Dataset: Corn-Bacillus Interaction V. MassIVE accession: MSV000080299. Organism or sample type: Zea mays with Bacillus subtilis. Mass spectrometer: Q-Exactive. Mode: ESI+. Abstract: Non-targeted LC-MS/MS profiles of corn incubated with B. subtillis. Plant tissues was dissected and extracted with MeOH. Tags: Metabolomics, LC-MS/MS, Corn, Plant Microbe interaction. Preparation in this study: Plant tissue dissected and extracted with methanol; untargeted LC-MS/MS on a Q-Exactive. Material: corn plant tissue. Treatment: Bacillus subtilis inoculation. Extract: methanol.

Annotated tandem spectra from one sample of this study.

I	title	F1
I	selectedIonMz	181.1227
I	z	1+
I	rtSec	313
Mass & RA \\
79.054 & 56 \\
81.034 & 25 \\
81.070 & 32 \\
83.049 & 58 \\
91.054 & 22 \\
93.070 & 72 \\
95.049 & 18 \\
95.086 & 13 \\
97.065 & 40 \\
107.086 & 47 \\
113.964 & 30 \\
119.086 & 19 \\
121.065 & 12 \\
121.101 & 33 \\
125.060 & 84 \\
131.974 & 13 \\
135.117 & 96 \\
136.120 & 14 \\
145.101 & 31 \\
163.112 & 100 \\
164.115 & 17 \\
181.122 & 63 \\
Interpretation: Ion formula C11H17O2+; adduct and structure open. Estimated probability 1.00.
Peaks: 79.054 C6H7+ | 81.034 C5H5O+ | 81.070 C6H9+ | 83.049 C5H7O+ (C6H10O lost) | 91.054 C7H7+ (C4H10O2 lost) | 93.070 C7H9+ (C4H8O2 lost) | 95.049 C6H7O+ (C5H10O lost) | 95.086 C7H11+ (C4H6O2 lost) | 97.065 C6H9O+ (C5H8O lost) | 107.086 C8H11+ (C3H6O2 lost) | 119.086 C9H11+ (C2H6O2 lost) | 121.065 C8H9O+ (C3H8O lost) | 125.060 C7H9O2+ (C4H8 lost) | 135.117 C10H15+ (CH2O2 lost) | 145.101 C11H13+ (2 H2O lost) | 163.112 C11H15O+ (H2O lost) | 181.122 C11H17O2+ (precursor)

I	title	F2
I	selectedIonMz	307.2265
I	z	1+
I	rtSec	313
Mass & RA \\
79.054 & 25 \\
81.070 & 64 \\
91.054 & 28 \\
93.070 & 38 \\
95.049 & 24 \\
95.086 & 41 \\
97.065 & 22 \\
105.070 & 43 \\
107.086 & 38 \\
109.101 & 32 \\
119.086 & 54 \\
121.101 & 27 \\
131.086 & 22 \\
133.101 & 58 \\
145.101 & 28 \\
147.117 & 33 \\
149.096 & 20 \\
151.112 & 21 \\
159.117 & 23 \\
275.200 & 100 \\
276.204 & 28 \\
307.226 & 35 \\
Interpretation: Ion formula C19H31O3+; adduct and structure open. Estimated probability 1.00.
Peaks: 79.054 C6H7+ | 81.070 C6H9+ | 91.054 C7H7+ | 93.070 C7H9+ | 95.049 C6H7O+ | 95.086 C7H11+ | 97.065 C6H9O+ | 105.070 C8H9+ | 107.086 C8H11+ | 109.101 C8H13+ | 119.086 C9H11+ | 131.086 C10H11+ | 133.101 C10H13+ | 145.101 C11H13+ | 147.117 C11H15+ | 149.096 C10H13O+ | 151.112 C10H15O+ | 159.117 C12H15+ | 275.200 C18H27O2+ (CH4O lost) | 307.226 C19H31O3+ (precursor)

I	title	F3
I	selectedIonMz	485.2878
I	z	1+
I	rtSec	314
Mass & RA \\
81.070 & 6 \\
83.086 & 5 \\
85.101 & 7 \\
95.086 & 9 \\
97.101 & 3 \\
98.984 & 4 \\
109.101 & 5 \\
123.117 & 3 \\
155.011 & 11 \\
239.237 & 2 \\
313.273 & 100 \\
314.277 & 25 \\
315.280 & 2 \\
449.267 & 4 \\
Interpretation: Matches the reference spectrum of LPG 16:0: C22H45O9P, ion [M+H]+.
Peaks: 109.101 C8H13+ | 155.011 C3H8O5P+ | 239.237 C16H31O+ | 313.273 C19H37O3+ | 449.267 C22H42O7P+ (2 H2O lost)

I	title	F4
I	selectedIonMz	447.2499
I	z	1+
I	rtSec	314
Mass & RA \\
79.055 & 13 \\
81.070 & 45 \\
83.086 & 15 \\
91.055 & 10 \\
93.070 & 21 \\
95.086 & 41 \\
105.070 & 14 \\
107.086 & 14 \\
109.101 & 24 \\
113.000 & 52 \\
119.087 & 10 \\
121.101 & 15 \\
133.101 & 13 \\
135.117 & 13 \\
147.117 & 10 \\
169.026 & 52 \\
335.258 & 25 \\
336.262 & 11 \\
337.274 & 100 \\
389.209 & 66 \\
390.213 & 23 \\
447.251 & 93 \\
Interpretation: C22H40O7P+; most likely C22H39O7P as [M+H]+. No structure assigned. Likely class: Glycerophospholipids. Estimated probability 0.92.
Peaks: 79.055 C6H7+ | 81.070 C6H9+ | 83.086 C6H11+ | 91.055 C7H7+ | 93.070 C7H9+ | 95.086 C7H11+ | 105.070 C8H9+ | 107.086 C8H11+ | 109.101 C8H13+ | 113.000 CH6O4P+ | 133.101 C10H13+ | 135.117 C10H15+ | 147.117 C11H15+ | 169.026 C4H10O5P+ | 335.258 C21H35O3+ | 337.274 C21H37O3+ | 389.209 C19H34O6P+ (C3H6O lost) | 447.251 C22H40O7P+ (precursor)
Ranked candidates for C22H39O7P [M+H]+: CCC=CCC=CCC=CCCCCCCCC(=O)OCC(O)COP(=O)(O)OC (in silico), p=0.11 | CCC=CCC=CCC=CCCCCCCCC(=O)OC(CO)COP(=O)(O)OC (in silico), p=0.04 | not listed, p=0.85

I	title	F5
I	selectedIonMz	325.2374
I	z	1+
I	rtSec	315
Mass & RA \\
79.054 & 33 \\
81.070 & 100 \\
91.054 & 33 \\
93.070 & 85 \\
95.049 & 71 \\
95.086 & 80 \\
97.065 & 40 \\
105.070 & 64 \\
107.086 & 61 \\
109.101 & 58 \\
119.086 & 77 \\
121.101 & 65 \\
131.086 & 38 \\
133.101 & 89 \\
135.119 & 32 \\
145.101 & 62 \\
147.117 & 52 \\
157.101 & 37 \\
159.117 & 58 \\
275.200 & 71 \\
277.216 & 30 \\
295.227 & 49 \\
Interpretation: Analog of methyl (2E,4E,8E)-7,13-dihydroxy-4,8,12-trimethyltetradeca-2,4,8-trienoate (COC(=O)C=CC(C)=CCC(O)C(C)=CCCC(C)C(C)O); mass difference +14.0157, +CH2. (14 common, 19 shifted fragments) So [M+H]+ of C19H32O4. Treat the relationship as a lead only.
Peaks: 79.054 C6H7+ | 81.070 C6H9+ | 91.054 C7H7+ | 93.070 C7H9+ | 95.049 C6H7O+ | 95.086 C7H11+ | 97.065 C6H9O+ | 105.070 C8H9+ | 107.086 C8H11+ | 109.101 C8H13+ | 119.086 C9H11+ | 131.086 C10H11+ | 133.101 C10H13+ | 145.101 C11H13+ | 147.117 C11H15+ | 157.101 C12H13+ | 159.117 C12H15+ | 275.200 C18H27O2+ (CH6O2 lost)

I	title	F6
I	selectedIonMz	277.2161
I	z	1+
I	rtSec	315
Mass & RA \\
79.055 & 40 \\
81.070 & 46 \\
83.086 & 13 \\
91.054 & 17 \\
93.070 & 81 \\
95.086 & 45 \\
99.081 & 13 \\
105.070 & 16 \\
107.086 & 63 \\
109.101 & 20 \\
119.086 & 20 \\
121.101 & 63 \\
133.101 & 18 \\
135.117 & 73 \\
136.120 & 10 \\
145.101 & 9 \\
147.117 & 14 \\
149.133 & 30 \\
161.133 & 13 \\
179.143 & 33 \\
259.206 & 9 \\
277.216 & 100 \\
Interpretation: Ion formula C18H29O2+; adduct and structure open. Estimated probability 1.00.
Peaks: 79.055 C6H7+ | 81.070 C6H9+ | 83.086 C6H11+ | 91.054 C7H7+ | 93.070 C7H9+ | 95.086 C7H11+ | 99.081 C6H11O+ | 105.070 C8H9+ | 107.086 C8H11+ | 109.101 C8H13+ | 119.086 C9H11+ | 133.101 C10H13+ | 135.117 C10H15+ | 145.101 C11H13+ | 147.117 C11H15+ | 149.133 C11H17+ | 161.133 C12H17+ | 179.143 C12H19O+ (C6H10O lost) | 259.206 C18H27O+ (H2O lost) | 277.216 C18H29O2+ (precursor)

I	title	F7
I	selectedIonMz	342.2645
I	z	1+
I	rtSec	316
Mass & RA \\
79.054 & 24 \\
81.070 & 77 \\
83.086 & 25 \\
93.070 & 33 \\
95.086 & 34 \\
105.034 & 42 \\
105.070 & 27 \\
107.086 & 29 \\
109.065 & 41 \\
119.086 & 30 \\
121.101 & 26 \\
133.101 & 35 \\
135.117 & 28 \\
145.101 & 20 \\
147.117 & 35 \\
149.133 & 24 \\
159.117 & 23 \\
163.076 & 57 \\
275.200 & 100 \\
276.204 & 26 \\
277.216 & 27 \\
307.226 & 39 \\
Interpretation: C19H36NO4+; most likely C19H32O4 as [M+NH4]+. No structure assigned. Estimated probability 0.95.
Peaks: 79.054 C6H7+ | 81.070 C6H9+ | 83.086 C6H11+ | 93.070 C7H9+ | 95.086 C7H11+ | 105.034 C7H5O+ | 105.070 C8H9+ | 107.086 C8H11+ | 109.065 C7H9O+ | 119.086 C9H11+ | 133.101 C10H13+ | 135.117 C10H15+ | 145.101 C11H13+ | 147.117 C11H15+ | 149.133 C11H17+ | 159.117 C12H15+ | 163.076 C10H11O2+ | 275.200 C18H27O2+ (CH9NO2 lost) | 277.216 C18H29O2+ (CH7NO2 lost) | 307.226 C19H31O3+ (H2O + NH3 lost)

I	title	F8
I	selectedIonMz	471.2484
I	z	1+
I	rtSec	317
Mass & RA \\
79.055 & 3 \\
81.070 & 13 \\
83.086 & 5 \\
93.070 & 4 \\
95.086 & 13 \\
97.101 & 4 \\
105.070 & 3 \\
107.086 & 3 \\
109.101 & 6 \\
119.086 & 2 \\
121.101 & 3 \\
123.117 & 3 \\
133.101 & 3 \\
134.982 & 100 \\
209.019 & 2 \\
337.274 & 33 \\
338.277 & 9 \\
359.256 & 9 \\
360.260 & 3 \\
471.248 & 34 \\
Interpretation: C22H41NaO7P+; most likely C22H41O7P as [M+Na]+. No structure assigned. Estimated probability 0.94.
Peaks: 81.070 C6H9+ | 83.086 C6H11+ | 93.070 C7H9+ | 95.086 C7H11+ | 109.101 C8H13+ | 134.982 CH5NaO4P+ | 359.256 C21H36NaO3+ | 471.248 C22H41NaO7P+ (precursor)
Ranked candidates for C22H41O7P [M+Na]+: CCCCCC=CCC=CCCCCCCCC(=O)OCC(O)COP(=O)(O)OC, p=0.43 | CCCCCC=CCC=CCCCCCCCC(=O)OC(CO)COP(=O)(O)OC (in silico), p=0.06 | not listed, p=0.51

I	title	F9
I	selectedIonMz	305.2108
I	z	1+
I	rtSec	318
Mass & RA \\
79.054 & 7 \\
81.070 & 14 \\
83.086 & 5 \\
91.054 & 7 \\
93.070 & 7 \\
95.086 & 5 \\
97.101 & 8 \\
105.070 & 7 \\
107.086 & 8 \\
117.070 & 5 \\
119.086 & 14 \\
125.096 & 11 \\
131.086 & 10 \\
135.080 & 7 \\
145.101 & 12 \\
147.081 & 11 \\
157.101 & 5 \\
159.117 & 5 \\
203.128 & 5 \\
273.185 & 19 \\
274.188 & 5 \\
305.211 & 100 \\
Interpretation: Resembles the [M+H-H2O]+ spectrum of FA 18:3;O2 (m/z 293.2111); the precursor differs by +C. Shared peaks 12, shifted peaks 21. That gives C19H29O3+. The scaffold is a hypothesis.
Peaks: 79.054 C6H7+ | 81.070 C6H9+ | 83.086 C6H11+ | 91.054 C7H7+ | 93.070 C7H9+ | 95.086 C7H11+ | 97.101 C7H13+ | 105.070 C8H9+ | 107.086 C8H11+ | 117.070 C9H9+ | 119.086 C9H11+ | 125.096 C8H13O+ | 131.086 C10H11+ | 135.080 C9H11O+ | 145.101 C11H13+ | 147.081 C10H11O+ | 157.101 C12H13+ | 159.117 C12H15+ | 305.211 C19H29O3+ (precursor)

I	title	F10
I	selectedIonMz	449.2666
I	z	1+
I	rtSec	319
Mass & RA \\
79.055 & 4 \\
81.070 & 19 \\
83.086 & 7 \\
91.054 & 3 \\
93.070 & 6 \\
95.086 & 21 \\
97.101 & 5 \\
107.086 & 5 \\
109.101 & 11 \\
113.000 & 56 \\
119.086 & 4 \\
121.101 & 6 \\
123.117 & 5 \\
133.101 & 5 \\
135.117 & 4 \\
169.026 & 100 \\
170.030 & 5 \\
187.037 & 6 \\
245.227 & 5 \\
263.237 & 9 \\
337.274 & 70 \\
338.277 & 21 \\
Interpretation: C22H42O7P+; most likely C22H41O7P as [M+H]+. No structure assigned. Estimated probability 0.98.
Peaks: 79.055 C6H7+ | 81.070 C6H9+ | 83.086 C6H11+ | 93.070 C7H9+ | 95.086 C7H11+ | 97.101 C7H13+ | 107.086 C8H11+ | 109.101 C8H13+ | 113.000 CH6O4P+ | 123.117 C9H15+ | 133.101 C10H13+ | 169.026 C4H10O5P+ | 187.037 C4H12O6P+ | 245.227 C18H29+ | 263.237 C18H31O+ | 337.274 C21H37O3+
Ranked candidates for C22H41O7P [M+H]+: CCCCCC=CCC=CCCCCCCCC(=O)OCC(O)COP(=O)(O)OC, p=0.44 | CCCCCC=CCC=CCCCCCCCC(=O)OC(CO)COP(=O)(O)OC (in silico), p=0.05 | not listed, p=0.51

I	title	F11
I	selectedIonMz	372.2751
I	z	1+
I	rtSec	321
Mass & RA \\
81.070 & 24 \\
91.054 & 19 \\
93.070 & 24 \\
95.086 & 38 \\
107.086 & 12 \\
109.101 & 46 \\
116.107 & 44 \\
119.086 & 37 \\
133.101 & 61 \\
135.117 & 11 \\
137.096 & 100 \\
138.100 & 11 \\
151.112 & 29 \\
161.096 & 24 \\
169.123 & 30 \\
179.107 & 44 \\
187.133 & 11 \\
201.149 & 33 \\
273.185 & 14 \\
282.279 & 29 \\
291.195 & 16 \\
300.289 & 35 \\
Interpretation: Ion formula C20H38NO5+; adduct and structure open. Estimated probability 1.00.
Peaks: 81.070 C6H9+ | 91.054 C7H7+ | 93.070 C7H9+ | 95.086 C7H11+ | 107.086 C8H11+ | 109.101 C8H13+ | 119.086 C9H11+ | 133.101 C10H13+ | 135.117 C10H15+ | 137.096 C9H13O+ | 151.112 C10H15O+ | 161.096 C11H13O+ | 169.123 C10H17O2+ | 179.107 C11H15O2+ | 187.133 C10H19O3+ | 201.149 C11H21O3+ | 273.185 C18H25O2+ (C2H13NO3 lost) | 282.279 C18H36NO+ (C2H2O4 lost) | 291.195 C18H27O3+ (C2H11NO2 lost) | 300.289 C18H38NO2+ (C2O3 lost)

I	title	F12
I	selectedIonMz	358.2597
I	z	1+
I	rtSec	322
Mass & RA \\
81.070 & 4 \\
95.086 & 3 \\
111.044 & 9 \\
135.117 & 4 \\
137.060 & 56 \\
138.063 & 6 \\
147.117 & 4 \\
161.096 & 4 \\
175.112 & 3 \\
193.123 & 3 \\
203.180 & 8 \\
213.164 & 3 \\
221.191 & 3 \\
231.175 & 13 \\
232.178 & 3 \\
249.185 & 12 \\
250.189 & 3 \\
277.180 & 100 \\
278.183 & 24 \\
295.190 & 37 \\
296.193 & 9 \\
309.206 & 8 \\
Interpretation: C19H36NO5+; most likely C19H32O5 as [M+NH4]+. No structure assigned. Estimated probability 0.99.
Peaks: 81.070 C6H9+ | 111.044 C6H7O2+ | 137.060 C8H9O2+ | 161.096 C11H13O+ | 231.175 C16H23O+ | 249.185 C16H25O2+ | 277.180 C17H25O3+ (C2H11NO2 lost) | 295.190 C17H27O4+ (C2H9NO lost) | 309.206 C18H29O4+ (CH7NO lost)
Ranked candidates for C19H32O5 [M+NH4]+: COC(=O)CCCCCCCCCCC1(OC)OC(=O)C(C)=C1C, p=0.38 | not listed, p=0.62
